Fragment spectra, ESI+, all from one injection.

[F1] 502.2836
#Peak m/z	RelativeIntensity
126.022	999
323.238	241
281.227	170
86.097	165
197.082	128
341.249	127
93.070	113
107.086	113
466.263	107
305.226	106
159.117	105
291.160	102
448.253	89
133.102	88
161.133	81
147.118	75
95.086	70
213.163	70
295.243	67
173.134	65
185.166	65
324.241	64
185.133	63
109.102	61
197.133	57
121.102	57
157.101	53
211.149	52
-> Ion C25H44NO7S+, likely [M+H]+ of C25H43NO7S; structure open. Likely class: Steroids and steroid derivatives. It comes off at 3.1 min.
Structure candidates for C25H43NO7S [M+H]+, most likely first: CC(CC(=O)NCCS(=O)(=O)O)C1CCC2C3C(O)C(O)C4CC(O)CCC4(C)C3CCC12C (in silico): 0.15 | something else: 0.85

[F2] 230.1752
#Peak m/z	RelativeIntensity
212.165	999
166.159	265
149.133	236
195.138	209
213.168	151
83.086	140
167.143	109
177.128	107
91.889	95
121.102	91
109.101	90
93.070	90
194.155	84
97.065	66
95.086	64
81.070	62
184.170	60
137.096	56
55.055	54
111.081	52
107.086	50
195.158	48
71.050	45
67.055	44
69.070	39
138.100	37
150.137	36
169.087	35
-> Ion C12H24NO3+, likely [M+H]+ of C12H23NO3; structure open. Likely class: Fatty Acyls. It comes off at 3.5 min.
Structure candidates for C12H23NO3 [M+H]+, most likely first: 12-amino-12-oxododecanoic acid, NC(=O)CCCCCCCCCCC(=O)O (in silico): 0.21 | something else: 0.79

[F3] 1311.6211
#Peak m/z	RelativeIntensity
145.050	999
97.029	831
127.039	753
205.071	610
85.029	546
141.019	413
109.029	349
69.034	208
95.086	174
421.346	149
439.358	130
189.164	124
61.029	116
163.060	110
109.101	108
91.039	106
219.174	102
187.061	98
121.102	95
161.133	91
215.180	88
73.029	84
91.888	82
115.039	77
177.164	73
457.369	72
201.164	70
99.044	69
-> Ion C61H99O30+, likely [M+H]+ of C61H98O30; structure open. It comes off at 3.2 min.

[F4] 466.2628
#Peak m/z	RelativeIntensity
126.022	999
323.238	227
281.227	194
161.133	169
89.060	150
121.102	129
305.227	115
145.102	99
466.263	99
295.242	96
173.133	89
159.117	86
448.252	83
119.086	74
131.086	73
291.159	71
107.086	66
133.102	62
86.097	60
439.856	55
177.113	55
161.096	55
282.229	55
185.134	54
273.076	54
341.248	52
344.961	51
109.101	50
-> The ion is C25H40NO5S+. It comes off at 3.0 min.

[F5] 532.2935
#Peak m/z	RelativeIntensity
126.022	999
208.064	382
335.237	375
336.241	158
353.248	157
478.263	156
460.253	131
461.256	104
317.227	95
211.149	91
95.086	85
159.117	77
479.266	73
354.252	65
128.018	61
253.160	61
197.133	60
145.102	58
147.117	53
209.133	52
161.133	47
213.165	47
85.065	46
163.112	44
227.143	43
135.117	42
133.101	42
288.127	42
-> Ion C26H46NO8S+, likely [M+H]+ of C26H45NO8S; structure open. Likely class: Steroids and steroid derivatives. It comes off at 3.2 min.
Structure candidates for C26H45NO8S [M+H]+, most likely first: CC(CCC(=O)NCCS(=O)(=O)O)C1CCC2(O)C3C(O)CC4CC(O)CC(O)C4(C)C3CCC12C: 0.04 | CC(CCC(=O)NCCS(=O)(=O)O)C1CCC2C3C(O)C(O)C4CC(O)CCC4(C)C3CC(O)C12C (in silico): 0.03 | CC(CCC(=O)NCCS(=O)(=O)O)C1C(O)CC2C3C(O)C(O)C4CC(O)CCC4(C)C3CCC21C (in silico): 0.03 | something else: 0.90

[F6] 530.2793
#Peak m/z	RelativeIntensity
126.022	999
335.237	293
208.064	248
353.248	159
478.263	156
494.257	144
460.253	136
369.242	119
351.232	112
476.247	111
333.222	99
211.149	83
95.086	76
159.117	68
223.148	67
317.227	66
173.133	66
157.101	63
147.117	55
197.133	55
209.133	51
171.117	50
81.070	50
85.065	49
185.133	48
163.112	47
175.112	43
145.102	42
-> Best ion formula, uncertain: C26H44NO8S+. It comes off at 3.2 min.

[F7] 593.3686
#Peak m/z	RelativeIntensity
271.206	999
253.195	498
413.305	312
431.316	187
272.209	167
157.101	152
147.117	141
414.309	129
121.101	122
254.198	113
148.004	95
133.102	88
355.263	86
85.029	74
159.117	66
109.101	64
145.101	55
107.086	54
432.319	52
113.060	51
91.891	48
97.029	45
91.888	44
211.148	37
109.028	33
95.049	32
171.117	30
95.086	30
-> Ion C33H53O9+, likely [M+H]+ of C33H52O9; structure open. It comes off at 3.5 min.

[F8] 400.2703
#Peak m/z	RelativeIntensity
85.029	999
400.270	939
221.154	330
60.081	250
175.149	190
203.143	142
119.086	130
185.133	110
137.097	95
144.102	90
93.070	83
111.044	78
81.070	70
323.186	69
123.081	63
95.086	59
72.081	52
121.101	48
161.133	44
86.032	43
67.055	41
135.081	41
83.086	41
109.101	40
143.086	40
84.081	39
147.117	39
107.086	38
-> Fragments are those of a acylcarnitine. Mass fits CAR 14:2;O2, C21H37NO6, as [M+H]+. It comes off at 3.7 min.

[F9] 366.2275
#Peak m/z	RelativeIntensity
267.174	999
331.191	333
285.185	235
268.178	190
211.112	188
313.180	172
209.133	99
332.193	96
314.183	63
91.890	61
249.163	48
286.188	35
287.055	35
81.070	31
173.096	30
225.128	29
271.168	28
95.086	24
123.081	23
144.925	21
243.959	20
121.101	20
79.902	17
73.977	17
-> Ion C20H32NO5+, likely [M+NH4]+ of C20H28O5; structure open. Likely class: Prenol lipids. It comes off at 3.4 min.

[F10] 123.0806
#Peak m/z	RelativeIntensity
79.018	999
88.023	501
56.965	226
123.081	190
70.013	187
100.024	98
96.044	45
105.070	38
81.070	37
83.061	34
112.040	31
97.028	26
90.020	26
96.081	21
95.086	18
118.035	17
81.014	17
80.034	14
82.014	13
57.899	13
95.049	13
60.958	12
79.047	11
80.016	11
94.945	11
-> Ion C8H11O+, likely [M+H]+ of C8H10O; structure open. It comes off at 3.1 min.

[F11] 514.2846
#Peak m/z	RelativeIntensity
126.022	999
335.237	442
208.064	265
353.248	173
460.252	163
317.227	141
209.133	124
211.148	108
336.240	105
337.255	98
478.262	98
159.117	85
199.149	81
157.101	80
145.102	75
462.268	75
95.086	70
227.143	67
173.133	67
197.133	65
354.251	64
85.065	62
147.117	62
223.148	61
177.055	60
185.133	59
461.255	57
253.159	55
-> The ion is C26H44NO7S+. Likely class: Steroids and steroid derivatives. It comes off at 3.2 min.

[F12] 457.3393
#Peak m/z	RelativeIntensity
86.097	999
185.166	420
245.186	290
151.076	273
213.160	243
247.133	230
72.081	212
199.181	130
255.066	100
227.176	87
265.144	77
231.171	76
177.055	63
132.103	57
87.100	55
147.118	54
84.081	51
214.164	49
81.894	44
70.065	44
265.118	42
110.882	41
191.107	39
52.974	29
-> Ion C23H45N4O5+, likely [M+H]+ of C23H44N4O5; structure open. It comes off at 3.1 min.

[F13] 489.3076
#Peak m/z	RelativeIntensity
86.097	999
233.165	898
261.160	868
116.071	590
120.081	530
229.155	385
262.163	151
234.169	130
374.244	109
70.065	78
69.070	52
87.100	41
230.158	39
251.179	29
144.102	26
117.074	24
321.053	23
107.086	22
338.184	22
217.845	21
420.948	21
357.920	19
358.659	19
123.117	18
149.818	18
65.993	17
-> Ion C26H41N4O5+, likely [M+H]+ of C26H40N4O5; structure open. Likely class: Polypeptides. It comes off at 3.4 min.
Structure candidates for C26H40N4O5 [M+H]+, most likely first: CCC(C)C(N)C(=O)NC(Cc1ccccc1)C(=O)NC(C(=O)N1CCCC1C(=O)O)C(C)CC (in silico): 0.09 | CCC(C)C(N)C(=O)NC(Cc1ccccc1)C(=O)NC(CC(C)C)C(=O)N1CCCC1C(=O)O (in silico): 0.03 | CCC(C)C(NC(=O)C(Cc1ccccc1)NC(=O)C(N)CC(C)C)C(=O)N1CCCC1C(=O)O (in silico): 0.03 | something else: 0.85

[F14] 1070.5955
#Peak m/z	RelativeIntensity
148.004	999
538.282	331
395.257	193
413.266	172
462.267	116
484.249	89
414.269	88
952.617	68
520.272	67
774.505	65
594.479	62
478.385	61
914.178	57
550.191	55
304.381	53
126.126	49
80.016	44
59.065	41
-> The ion is C52H93N3NaO14S2+. This ion alone may not settle the call. It comes off at 3.7 min.

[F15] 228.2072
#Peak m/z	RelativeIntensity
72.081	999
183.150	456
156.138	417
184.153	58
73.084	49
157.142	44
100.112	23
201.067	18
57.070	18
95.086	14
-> The ion is C12H26N3O+. It comes off at 3.1 min.

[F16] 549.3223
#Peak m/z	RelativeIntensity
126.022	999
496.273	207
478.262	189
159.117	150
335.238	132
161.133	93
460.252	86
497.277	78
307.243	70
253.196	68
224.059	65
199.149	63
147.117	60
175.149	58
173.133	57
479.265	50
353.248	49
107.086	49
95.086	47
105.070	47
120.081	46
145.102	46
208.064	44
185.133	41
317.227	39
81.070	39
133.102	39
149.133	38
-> Ion C26H49N2O8S+, likely [M+NH4]+ of C26H45NO8S; structure open. It comes off at 3.1 min.
Structure candidates for C26H45NO8S [M+NH4]+, most likely first: CC(CC(O)C(=O)NCCS(=O)(=O)O)C1CC(O)C2C3C(O)CC4CC(O)CCC4(C)C3CCC12C: 0.15 | CC(CC(O)C(=O)NCCS(=O)(=O)O)C1CCC2C3C(O)C(O)C4CC(O)CCC4(C)C3CCC12C (in silico): 0.08 | something else: 0.77

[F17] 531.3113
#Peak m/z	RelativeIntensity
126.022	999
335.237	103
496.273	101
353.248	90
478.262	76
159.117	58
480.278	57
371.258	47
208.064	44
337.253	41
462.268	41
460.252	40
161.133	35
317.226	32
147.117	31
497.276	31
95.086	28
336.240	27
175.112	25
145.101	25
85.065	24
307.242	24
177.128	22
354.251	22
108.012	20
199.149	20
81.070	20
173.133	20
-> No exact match. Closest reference: taurohyocholic acid, CC(CCC(=O)NCCS(=O)(=O)O)C1CCC2C3C(O)C(O)C4CC(O)CCC4(C)C3CCC12C ([M+NH4]+ 533.3255), shifted by -2.0157 (-H2). Formula C26H43NO7S, [M+NH4]+. Treat the relationship as a lead only. It comes off at 3.5 min.

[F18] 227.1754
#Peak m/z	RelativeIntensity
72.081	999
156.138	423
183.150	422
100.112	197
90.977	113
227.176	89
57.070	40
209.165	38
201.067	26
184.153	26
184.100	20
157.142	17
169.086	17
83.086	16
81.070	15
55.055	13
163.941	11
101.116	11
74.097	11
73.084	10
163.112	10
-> The ion is C12H23N2O2+. It comes off at 3.1 min.

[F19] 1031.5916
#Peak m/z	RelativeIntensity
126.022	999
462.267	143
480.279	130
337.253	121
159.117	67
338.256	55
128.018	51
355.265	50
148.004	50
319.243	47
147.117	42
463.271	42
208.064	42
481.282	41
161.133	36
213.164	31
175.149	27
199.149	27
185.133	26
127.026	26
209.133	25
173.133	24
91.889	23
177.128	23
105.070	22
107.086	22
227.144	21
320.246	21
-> The ion is C52H91N2O14S2+. It comes off at 3.5 min.
Structure candidates for C26H45NO7S [2M+H]+, most likely first: taurohyocholic acid, CC(CCC(=O)NCCS(=O)(=O)O)C1CCC2C3C(O)C(O)C4CC(O)CCC4(C)C3CCC12C: 0.30 | something else: 0.70

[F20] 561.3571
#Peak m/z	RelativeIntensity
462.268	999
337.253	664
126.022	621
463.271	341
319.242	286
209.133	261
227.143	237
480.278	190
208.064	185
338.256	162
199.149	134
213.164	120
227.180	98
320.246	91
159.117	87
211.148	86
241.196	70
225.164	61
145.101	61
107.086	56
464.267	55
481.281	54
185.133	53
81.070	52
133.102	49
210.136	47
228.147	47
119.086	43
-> Ion C28H53N2O7S+, likely [M+NH4]+ of C28H49NO7S; structure open. It comes off at 3.7 min.

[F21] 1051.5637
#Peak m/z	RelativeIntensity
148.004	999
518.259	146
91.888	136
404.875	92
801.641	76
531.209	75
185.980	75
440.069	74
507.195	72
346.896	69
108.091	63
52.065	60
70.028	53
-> Not annotated. It comes off at 3.5 min.

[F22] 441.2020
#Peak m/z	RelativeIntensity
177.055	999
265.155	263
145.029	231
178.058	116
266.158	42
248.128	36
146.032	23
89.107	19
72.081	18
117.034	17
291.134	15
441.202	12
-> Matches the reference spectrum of Diferuloyl putrescine. Formula C24H28N2O6, ion [M+H]+, structure COc1cc(C=CC(=O)NCCCCNC(=O)C=Cc2ccc(O)c(OC)c2)ccc1O. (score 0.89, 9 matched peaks). It comes off at 3.4 min.

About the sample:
Sample origin: Mus musculus
Mass spectrometer: Q Exactive
Sample metadata: material: feces; treatment: mono-colonized with Bacteroides vulgatus
Data set: Mono-Colonized GF Reporter Mice
Keywords: Germ-free, Mouse
Repository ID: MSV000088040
